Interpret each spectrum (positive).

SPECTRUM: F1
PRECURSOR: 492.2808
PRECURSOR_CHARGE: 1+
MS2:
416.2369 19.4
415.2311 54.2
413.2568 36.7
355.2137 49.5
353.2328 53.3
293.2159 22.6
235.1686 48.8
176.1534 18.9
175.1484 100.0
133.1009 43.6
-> The ion is C23H42NO10+. Confidence 0.94. RT = 5.3 min.
Annotated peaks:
133.1009 = C10H13+
175.1484 = C13H19+
235.1686 = C15H23O2+
353.2328 = C20H33O5+
355.2137 = C22H29NO3+•
415.2311 = C21H35O8+ (C2H7NO2 lost)

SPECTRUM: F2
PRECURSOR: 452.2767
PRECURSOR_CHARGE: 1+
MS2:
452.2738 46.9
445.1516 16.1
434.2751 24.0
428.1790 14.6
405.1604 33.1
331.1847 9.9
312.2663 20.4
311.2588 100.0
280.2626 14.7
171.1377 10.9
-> Level 3: LPE 16:1 | C21H42NO7P | [M+H]+. The chain is known only by its carbons and double bonds. RT = 5.4 min.
Annotated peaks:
171.1377 = C10H19O2+
280.2626 = C18H34NO+
311.2588 = C19H35O3+
452.2738 = C21H43NO7P+ precursor

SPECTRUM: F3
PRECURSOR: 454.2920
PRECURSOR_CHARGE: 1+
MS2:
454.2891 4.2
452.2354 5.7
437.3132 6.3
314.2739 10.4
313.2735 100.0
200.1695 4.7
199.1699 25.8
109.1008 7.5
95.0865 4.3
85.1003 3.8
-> Fragments are those of a lysophosphatidylethanolamine. Mass fits LPE 16:0, C21H44NO7P, as [M+H]+. RT = 5.7 min.
Annotated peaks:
109.1008 = C8H13+
199.1699 = C12H23O2+
313.2735 = C19H37O3+
454.2891 = C21H45NO7P+ precursor

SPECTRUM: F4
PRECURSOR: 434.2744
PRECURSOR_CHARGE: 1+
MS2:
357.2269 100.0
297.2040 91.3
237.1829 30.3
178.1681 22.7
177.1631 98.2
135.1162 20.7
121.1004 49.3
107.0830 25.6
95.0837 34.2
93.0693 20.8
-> Likely formula C21H36O8 ([M+NH4]+, ion C21H40NO8+). Confidence 0.99. RT = 5.7 min.
Possible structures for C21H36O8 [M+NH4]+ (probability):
[7-acetyloxy-4,4-bis(3-acetyloxypropyl)heptyl] acetate, CC(=O)OCCCC(CCCOC(C)=O)(CCCOC(C)=O)CCCOC(C)=O 0.08
[(2S,3S,4R)-2,3,4-triacetyloxytridecyl] acetate, CCCCCCCCCC(OC(C)=O)C(OC(C)=O)C(COC(C)=O)OC(C)=O 0.05
none of these 0.87
Annotated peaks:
93.0693 = C7H9+
121.1004 = C9H13+
135.1162 = C10H15+
177.1631 = C13H21+
237.1829 = C15H25O2+
297.2040 = C17H29O4+
357.2269 = C19H33O6+ (C2H7NO2 lost)

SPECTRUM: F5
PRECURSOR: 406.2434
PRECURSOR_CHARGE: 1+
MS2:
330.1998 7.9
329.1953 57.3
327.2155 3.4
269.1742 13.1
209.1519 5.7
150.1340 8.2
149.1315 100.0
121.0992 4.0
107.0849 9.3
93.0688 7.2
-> Likely formula C19H32O8 ([M+NH4]+, ion C19H36NO8+). Class: Carboxylic acids and derivatives. Confidence 0.99. RT = 5.2 min.
Annotated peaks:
93.0688 = C7H9+
107.0849 = C8H11+
149.1315 = C11H17+
209.1519 = C13H21O2+
269.1742 = C15H25O4+
329.1953 = C17H29O6+ (C2H7NO2 lost)

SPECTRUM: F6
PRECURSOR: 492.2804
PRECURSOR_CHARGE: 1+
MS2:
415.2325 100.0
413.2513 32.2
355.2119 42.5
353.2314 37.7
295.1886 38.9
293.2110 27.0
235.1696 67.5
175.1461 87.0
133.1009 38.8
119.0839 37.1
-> Likely formula C23H38O10 ([M+NH4]+, ion C23H42NO10+). Confidence 0.92. RT = 5.3 min.
Annotated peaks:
133.1009 = C10H13+
235.1696 = C15H23O2+
293.2110 = C18H29O3+
295.1886 = C17H27O4+
353.2314 = C20H33O5+
355.2119 = C19H31O6+
413.2513 = C22H37O7+ (CH5NO3 lost)
415.2325 = C21H35O8+ (C2H7NO2 lost)

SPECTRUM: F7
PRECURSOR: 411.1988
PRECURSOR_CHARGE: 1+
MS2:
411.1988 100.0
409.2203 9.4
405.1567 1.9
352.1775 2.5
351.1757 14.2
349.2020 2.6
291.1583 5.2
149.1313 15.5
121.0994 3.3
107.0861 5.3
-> Likely formula C19H32O8 ([M+Na]+, ion C19H32NaO8+). Confidence 0.96. RT = 5.3 min.
Annotated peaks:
107.0861 = C8H11+
149.1313 = C11H17+
291.1583 = C17H23O4+
351.1757 = C17H28NaO6+ (C2H4O2 lost)
411.1988 = C19H32NaO8+ precursor

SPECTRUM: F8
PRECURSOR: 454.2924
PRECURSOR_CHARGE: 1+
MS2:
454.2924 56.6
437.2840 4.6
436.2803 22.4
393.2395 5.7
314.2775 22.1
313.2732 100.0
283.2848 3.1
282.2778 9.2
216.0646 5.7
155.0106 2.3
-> lysophosphatidylethanolamine; LPE 16:0; C21H44NO7P; [M+H]+. RT = 5.8 min.
Annotated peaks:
282.2778 = C18H36NO+
313.2732 = C19H37O3+
393.2395 = C19H38O6P+ (C2H7NO lost)
436.2803 = C21H43NO6P+ (H2O lost)
454.2924 = C21H45NO7P+ precursor

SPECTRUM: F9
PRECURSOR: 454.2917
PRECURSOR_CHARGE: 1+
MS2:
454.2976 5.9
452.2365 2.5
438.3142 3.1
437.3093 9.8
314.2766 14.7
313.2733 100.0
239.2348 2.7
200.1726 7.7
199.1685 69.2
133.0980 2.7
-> lysophosphatidylethanolamine; LPE 16:0; C21H44NO7P; [M+H]+. RT = 5.7 min.
Annotated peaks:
199.1685 = C12H23O2+
313.2733 = C19H37O3+

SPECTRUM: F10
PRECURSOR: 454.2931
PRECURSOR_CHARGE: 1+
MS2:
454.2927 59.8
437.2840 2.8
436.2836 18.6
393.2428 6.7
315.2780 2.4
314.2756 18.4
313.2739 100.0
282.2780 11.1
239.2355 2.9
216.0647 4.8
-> LPE 16:0, C21H44NO7P, [M+H]+; lysophosphatidylethanolamine by its class-specific fragments. RT = 5.8 min.
Annotated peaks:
282.2780 = C18H36NO+
313.2739 = C19H37O3+
436.2836 = C21H43NO6P+ (H2O lost)
454.2927 = C21H45NO7P+ precursor

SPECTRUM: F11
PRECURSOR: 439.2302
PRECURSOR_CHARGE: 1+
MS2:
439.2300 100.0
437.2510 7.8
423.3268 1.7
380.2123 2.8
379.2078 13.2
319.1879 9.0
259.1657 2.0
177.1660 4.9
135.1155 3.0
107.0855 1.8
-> Likely formula C21H36O8 ([M+Na]+, ion C21H36NaO8+). Class: Carboxylic acids and derivatives. Confidence 0.96. RT = 5.7 min.
Annotated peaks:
107.0855 = C8H11+
135.1155 = C10H15+
259.1657 = C15H24NaO2+
379.2078 = C19H32NaO6+ (C2H4O2 lost)
439.2300 = C21H36NaO8+ precursor

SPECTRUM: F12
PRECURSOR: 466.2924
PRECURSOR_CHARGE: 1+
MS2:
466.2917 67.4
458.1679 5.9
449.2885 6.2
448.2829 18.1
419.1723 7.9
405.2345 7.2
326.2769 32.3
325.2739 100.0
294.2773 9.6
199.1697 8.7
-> Lipid: LPE 17:1 (C22H44NO7P, [M+H]+). RT = 5.7 min.
Annotated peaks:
199.1697 = C12H23O2+
294.2773 = C19H36NO+
325.2739 = C20H37O3+
448.2829 = C22H43NO6P+ (H2O lost)
466.2917 = C22H45NO7P+ precursor

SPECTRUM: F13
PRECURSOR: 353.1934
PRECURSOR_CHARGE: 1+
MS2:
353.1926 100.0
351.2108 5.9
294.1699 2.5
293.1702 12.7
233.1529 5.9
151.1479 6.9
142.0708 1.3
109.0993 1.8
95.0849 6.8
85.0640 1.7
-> Likely formula C17H30O6 ([M+Na]+, ion C17H30NaO6+). Confidence 0.92. RT = 5.6 min.
Possible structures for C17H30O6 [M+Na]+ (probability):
(3,7-diacetyloxy-2,8-dimethylnonan-5-yl) acetate, CC(=O)OC(CC(OC(C)=O)C(C)C)CC(OC(C)=O)C(C)C 0.11
2,2-bis(acetyloxymethyl)nonyl acetate, CCCCCCCC(COC(C)=O)(COC(C)=O)COC(C)=O 0.11
none of these 0.78
Annotated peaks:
85.0640 = C5H9O+
95.0849 = C7H11+
151.1479 = C11H19+
233.1529 = C15H21O2+
293.1702 = C15H26NaO4+ (C2H4O2 lost)
353.1926 = C17H30NaO6+ precursor

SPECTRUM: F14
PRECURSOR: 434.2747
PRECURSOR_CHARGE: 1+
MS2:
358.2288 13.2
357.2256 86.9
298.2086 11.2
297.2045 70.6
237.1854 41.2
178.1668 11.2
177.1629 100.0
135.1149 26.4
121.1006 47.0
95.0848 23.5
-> Likely formula C21H36O8 ([M+NH4]+, ion C21H40NO8+). Confidence 0.98. RT = 5.7 min.
Possible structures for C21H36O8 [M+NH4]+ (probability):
[7-acetyloxy-4,4-bis(3-acetyloxypropyl)heptyl] acetate, CC(=O)OCCCC(CCCOC(C)=O)(CCCOC(C)=O)CCCOC(C)=O 0.08
[(2S,3S,4R)-2,3,4-triacetyloxytridecyl] acetate, CCCCCCCCCC(OC(C)=O)C(OC(C)=O)C(COC(C)=O)OC(C)=O 0.05
none of these 0.87
Annotated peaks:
95.0848 = C7H11+
121.1006 = C9H13+
177.1629 = C13H21+
237.1854 = C15H25O2+
297.2045 = C17H29O4+
357.2256 = C19H33O6+ (C2H7NO2 lost)

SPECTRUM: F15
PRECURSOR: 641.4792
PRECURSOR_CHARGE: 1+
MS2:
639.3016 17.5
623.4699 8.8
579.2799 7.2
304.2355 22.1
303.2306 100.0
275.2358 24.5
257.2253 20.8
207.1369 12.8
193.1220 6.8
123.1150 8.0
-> The ion is C40H65O6+. Confidence 1.00. RT = 5.5 min.
Annotated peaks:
193.1220 = C12H17O2+
207.1369 = C13H19O2+
257.2253 = C19H29+
275.2358 = C19H31O+
303.2306 = C20H31O2+

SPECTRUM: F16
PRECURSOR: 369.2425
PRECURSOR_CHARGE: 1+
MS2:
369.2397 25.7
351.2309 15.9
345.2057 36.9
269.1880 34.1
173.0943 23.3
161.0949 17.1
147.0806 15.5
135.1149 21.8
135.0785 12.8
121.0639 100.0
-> The ion is C24H33O3+. Confidence 0.90. RT = 5.5 min.
Possible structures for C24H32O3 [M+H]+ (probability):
CCC=CCOC1CC2C(CCC3(C)C(=O)CCC23)C2(C)C=CC(=O)C=C12 0.14
3-Oxochola-1,4,6-trien-24-oic acid, CC(CCC(=O)O)C1CCC2C3C=CC4=CC(=O)C=CC4(C)C3CCC12C 0.11
C=CCC1CC2=CC(=O)C=CC2(C)C2CCC3(C)C(OC(C)=O)CCC3C12 0.05
CC12C=CC(=O)C=C1CCC1C2CCC2(C)C(OC3=CCCC3O)CCC12 (in silico) 0.03
none of these 0.67
Annotated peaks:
121.0639 = C8H9O+
147.0806 = C10H11O+
161.0949 = C11H13O+
269.1880 = C19H25O+
351.2309 = C24H31O2+ (H2O lost)
369.2397 = C24H33O3+ precursor

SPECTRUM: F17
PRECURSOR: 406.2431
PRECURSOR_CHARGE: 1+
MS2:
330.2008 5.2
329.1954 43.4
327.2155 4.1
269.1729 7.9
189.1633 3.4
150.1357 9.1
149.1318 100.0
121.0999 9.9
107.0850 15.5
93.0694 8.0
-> Likely formula C19H32O8 ([M+NH4]+, ion C19H36NO8+). Class: Carboxylic acids and derivatives. Confidence 0.99. RT = 5.2 min.
Annotated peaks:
93.0694 = C7H9+
107.0850 = C8H11+
121.0999 = C9H13+
149.1318 = C11H17+
269.1729 = C15H25O4+
327.2155 = C18H31O5+ (CH5NO3 lost)
329.1954 = C17H29O6+ (C2H7NO2 lost)

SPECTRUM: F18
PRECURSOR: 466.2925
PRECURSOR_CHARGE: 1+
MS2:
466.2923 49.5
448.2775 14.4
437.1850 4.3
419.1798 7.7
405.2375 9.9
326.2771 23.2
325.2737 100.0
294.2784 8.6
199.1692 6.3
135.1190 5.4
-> [M+H]+ of LPE 17:1, C22H44NO7P (rule-based lipid annotation). Double-bond position and branching are not determined. RT = 5.7 min.
Annotated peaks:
199.1692 = C12H23O2+
294.2784 = C19H36NO+
325.2737 = C20H37O3+
405.2375 = C20H38O6P+ (C2H7NO lost)
466.2923 = C22H45NO7P+ precursor

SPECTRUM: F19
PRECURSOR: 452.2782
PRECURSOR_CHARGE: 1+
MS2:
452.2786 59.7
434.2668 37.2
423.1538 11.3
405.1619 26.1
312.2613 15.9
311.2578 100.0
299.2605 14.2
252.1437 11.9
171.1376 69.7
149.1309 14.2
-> Lipid: LPE 16:1 (C21H42NO7P, [M+H]+). RT = 5.4 min.
Annotated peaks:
171.1376 = C10H19O2+
311.2578 = C19H35O3+
434.2668 = C21H41NO6P+ (H2O lost)
452.2786 = C21H43NO7P+ precursor

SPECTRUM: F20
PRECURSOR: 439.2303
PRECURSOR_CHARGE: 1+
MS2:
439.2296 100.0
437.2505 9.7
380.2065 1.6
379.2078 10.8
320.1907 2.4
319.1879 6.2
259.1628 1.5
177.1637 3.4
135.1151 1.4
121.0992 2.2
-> Likely formula C21H36O8 ([M+Na]+, ion C21H36NaO8+). Class: Carboxylic acids and derivatives. Confidence 0.96. RT = 5.7 min.
Annotated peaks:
177.1637 = C13H21+
379.2078 = C19H32NaO6+ (C2H4O2 lost)
439.2296 = C21H36NaO8+ precursor

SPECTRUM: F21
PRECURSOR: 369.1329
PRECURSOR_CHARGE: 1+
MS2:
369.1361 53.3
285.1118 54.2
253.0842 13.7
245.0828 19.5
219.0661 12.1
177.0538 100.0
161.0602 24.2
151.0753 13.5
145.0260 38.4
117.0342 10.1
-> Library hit: curcumin; C21H20O6; [M+H]+; COc1cc(C=CC(=O)CC(=O)C=Cc2ccc(O)c(OC)c2)ccc1O. The isomer COc1cc(C=CC(=O)C=C(O)C=Cc2ccc(O)c(OC)c2)ccc1O fits about as well. RT = 5.0 min.
Annotated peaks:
117.0342 = C8H5O+
151.0753 = C9H11O2+
161.0602 = C10H9O2+
177.0538 = C10H9O3+
219.0661 = C12H11O4+
253.0842 = C16H13O3+
285.1118 = C17H17O4+ (C4H4O2 lost)
369.1361 = C21H21O6+ precursor

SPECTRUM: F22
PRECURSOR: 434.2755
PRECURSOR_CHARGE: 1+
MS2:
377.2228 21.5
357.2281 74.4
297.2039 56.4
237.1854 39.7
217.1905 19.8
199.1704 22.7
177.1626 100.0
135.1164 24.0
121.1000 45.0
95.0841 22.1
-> Likely formula C21H36O8 ([M+NH4]+, ion C21H40NO8+). Class: Carboxylic acids and derivatives. Confidence 0.95. RT = 5.7 min.
Possible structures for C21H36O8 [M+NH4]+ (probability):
[7-acetyloxy-4,4-bis(3-acetyloxypropyl)heptyl] acetate, CC(=O)OCCCC(CCCOC(C)=O)(CCCOC(C)=O)CCCOC(C)=O 0.07
[(2S,3S,4R)-2,3,4-triacetyloxytridecyl] acetate, CCCCCCCCCC(OC(C)=O)C(OC(C)=O)C(COC(C)=O)OC(C)=O 0.05
none of these 0.88
Annotated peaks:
121.1000 = C9H13+
135.1164 = C10H15+
177.1626 = C13H21+
237.1854 = C15H25O2+
297.2039 = C17H29O4+
357.2281 = C19H33O6+ (C2H7NO2 lost)

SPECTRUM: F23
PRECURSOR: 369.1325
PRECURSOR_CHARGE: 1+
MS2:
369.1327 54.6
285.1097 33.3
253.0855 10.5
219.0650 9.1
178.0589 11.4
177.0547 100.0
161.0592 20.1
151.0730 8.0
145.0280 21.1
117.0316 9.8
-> [M+H]+, C21H20O6, COc1cc(C=CC(=O)CC(=O)C=Cc2ccc(O)c(OC)c2)ccc1O, curcumin [level 2] The isomer COc1cc(C=CC(=O)C=C(O)C=Cc2ccc(O)c(OC)c2)ccc1O fits about as well. RT = 5.0 min.
Annotated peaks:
145.0280 = C9H5O2+
161.0592 = C10H9O2+
177.0547 = C10H9O3+
219.0650 = C12H11O4+
253.0855 = C16H13O3+
285.1097 = C17H17O4+ (C4H4O2 lost)
369.1327 = C21H21O6+ precursor

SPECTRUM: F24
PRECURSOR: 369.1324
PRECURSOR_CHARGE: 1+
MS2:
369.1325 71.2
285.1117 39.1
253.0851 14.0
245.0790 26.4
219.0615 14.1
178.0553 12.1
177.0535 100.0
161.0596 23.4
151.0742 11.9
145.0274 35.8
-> Neutral formula C21H20O6 ([M+H]+); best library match curcumin, SMILES COc1cc(C=CC(=O)CC(=O)C=Cc2ccc(O)c(OC)c2)ccc1O. Ambiguous: COc1ccc(C=CC(=O)CC(=O)C=Cc2cccc(O)c2OC)cc1O fits too. RT = 5.1 min.
Annotated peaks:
145.0274 = C9H5O2+
151.0742 = C9H11O2+
161.0596 = C10H9O2+
177.0535 = C10H9O3+
245.0790 = C14H13O4+
253.0851 = C16H13O3+
285.1117 = C17H17O4+ (C4H4O2 lost)
369.1325 = C21H21O6+ precursor

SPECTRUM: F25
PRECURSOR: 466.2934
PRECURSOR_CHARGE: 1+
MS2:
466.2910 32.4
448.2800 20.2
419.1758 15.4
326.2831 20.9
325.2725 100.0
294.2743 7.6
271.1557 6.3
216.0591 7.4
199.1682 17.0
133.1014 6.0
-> lysophosphatidylethanolamine; LPE 17:1; C22H44NO7P; [M+H]+. RT = 5.7 min.
Annotated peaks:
133.1014 = C10H13+
199.1682 = C12H23O2+
325.2725 = C20H37O3+
448.2800 = C22H43NO6P+ (H2O lost)
466.2910 = C22H45NO7P+ precursor

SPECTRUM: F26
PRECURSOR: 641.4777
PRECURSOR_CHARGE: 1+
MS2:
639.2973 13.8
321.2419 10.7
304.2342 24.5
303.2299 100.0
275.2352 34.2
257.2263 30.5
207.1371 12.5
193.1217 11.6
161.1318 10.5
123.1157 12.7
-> The ion is C40H65O6+. Confidence 1.00. RT = 5.5 min.
Annotated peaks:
123.1157 = C9H15+
161.1318 = C12H17+
193.1217 = C12H17O2+
207.1371 = C13H19O2+
257.2263 = C19H29+
275.2352 = C19H31O+
303.2299 = C20H31O2+
321.2419 = C20H33O3+

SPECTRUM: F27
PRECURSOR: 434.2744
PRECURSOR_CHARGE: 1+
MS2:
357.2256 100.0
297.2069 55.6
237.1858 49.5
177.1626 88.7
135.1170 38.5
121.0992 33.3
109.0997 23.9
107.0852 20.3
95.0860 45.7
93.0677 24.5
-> Likely formula C21H36O8 ([M+NH4]+, ion C21H40NO8+). Confidence 0.97. RT = 5.7 min.
Possible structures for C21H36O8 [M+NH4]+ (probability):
[7-acetyloxy-4,4-bis(3-acetyloxypropyl)heptyl] acetate, CC(=O)OCCCC(CCCOC(C)=O)(CCCOC(C)=O)CCCOC(C)=O 0.07
[(2S,3S,4R)-2,3,4-triacetyloxytridecyl] acetate, CCCCCCCCCC(OC(C)=O)C(OC(C)=O)C(COC(C)=O)OC(C)=O 0.05
none of these 0.88
Annotated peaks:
95.0860 = C7H11+
107.0852 = C8H11+
135.1170 = C10H15+
177.1626 = C13H21+
237.1858 = C15H25O2+
297.2069 = C17H29O4+
357.2256 = C19H33O6+ (C2H7NO2 lost)

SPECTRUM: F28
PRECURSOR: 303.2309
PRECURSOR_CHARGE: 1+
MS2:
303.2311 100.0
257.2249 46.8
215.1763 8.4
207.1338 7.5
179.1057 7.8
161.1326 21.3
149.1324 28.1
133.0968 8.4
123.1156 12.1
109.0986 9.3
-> The ion is C20H31O2+. Confidence 1.00. RT = 5.5 min.
Annotated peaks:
123.1156 = C9H15+
149.1324 = C11H17+
161.1326 = C12H17+
179.1057 = C11H15O2+
257.2249 = C19H29+ (CH2O2 lost)
303.2311 = C20H31O2+ precursor

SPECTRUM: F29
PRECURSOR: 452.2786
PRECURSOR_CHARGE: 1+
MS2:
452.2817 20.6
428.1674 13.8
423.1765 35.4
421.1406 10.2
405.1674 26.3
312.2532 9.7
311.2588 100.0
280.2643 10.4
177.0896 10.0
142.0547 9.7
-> Lipid: LPE 16:1 (C21H42NO7P, [M+H]+). RT = 5.4 min.
Annotated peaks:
177.0896 = C11H13O2+
280.2643 = C18H34NO+
311.2588 = C19H35O3+
312.2532 = C18H34NO3+

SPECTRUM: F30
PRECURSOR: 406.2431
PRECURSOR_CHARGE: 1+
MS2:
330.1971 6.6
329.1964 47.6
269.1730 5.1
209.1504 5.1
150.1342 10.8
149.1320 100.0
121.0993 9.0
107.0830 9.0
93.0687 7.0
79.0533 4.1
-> Likely formula C19H32O8 ([M+NH4]+, ion C19H36NO8+). Class: Carboxylic acids and derivatives. Confidence 0.99. RT = 5.3 min.
Annotated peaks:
79.0533 = C6H7+
93.0687 = C7H9+
149.1320 = C11H17+
269.1730 = C15H25O4+
329.1964 = C17H29O6+ (C2H7NO2 lost)

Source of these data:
Source: Homo sapiens
Acquired on: maXis
Study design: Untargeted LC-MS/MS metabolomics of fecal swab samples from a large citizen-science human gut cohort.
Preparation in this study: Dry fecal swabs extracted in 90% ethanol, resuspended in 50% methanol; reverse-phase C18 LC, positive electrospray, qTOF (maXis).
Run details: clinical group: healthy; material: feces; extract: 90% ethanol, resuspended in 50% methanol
Project: AmericanGut3K dataset
Keywords: Fecal
MassIVE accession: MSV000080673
